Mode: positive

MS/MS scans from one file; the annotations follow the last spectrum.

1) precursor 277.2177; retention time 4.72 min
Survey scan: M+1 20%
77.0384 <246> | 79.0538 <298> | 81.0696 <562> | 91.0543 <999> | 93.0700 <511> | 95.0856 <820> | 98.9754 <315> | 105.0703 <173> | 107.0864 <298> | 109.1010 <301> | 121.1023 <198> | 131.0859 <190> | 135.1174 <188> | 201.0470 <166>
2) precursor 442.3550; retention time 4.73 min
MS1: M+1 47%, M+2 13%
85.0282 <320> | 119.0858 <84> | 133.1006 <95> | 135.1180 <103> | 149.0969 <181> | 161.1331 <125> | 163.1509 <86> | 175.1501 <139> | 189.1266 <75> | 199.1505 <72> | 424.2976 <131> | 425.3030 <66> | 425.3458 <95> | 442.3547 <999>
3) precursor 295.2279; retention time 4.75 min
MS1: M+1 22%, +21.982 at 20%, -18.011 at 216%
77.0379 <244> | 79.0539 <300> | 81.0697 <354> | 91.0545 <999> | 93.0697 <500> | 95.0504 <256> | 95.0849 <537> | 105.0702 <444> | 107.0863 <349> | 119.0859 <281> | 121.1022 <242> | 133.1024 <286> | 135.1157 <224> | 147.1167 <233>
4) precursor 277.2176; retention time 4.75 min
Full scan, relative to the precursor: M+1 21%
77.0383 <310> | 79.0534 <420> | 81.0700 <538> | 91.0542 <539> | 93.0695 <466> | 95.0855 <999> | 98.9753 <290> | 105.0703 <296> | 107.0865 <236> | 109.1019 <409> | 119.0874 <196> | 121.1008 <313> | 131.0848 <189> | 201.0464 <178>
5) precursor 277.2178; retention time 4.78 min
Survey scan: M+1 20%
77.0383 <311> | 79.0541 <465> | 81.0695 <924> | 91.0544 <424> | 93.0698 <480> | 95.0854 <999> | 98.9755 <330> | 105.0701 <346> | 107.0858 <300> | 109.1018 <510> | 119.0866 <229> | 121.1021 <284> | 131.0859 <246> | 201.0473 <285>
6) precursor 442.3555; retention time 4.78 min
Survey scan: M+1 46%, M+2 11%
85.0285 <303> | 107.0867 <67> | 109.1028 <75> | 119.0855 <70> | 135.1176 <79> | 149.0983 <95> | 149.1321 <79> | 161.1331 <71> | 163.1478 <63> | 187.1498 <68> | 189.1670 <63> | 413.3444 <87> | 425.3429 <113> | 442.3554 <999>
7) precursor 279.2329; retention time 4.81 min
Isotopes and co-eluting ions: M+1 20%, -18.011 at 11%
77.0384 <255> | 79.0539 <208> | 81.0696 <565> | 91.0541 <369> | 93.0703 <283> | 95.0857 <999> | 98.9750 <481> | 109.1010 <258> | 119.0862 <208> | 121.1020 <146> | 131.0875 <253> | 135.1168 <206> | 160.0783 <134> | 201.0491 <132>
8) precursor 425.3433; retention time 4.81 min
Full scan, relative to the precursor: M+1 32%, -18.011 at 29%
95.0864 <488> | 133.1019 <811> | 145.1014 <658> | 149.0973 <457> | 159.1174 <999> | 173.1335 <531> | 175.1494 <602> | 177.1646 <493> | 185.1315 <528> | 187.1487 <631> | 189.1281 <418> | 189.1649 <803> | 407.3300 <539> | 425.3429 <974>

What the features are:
1 (277.2177): Ion formula C18H29O2+; adduct and structure open.
2 (442.3550): Level 3: CAR 18:1;O | C25H47NO5 | [M+H]+. The places of the oxygens and of any double bond are not determined.
3 (295.2279): Ion formula C18H31O3+; adduct and structure open.
4 (277.2176): Ion formula C18H29O2+; adduct and structure open. Confidence 1.00.
5 (277.2178): Ion formula C18H29O2+; adduct and structure open.
6 (442.3555): Level 3: CAR 18:1;O | C25H47NO5 | [M+H]+. Only the carbons, unsaturation and extra oxygens of the chain are known.
7 (279.2329): Ion formula C18H31O2+; adduct and structure open. Confidence 0.93.
8 (425.3433): Ion formula C29H45O2+; adduct and structure open. Confidence 1.00.
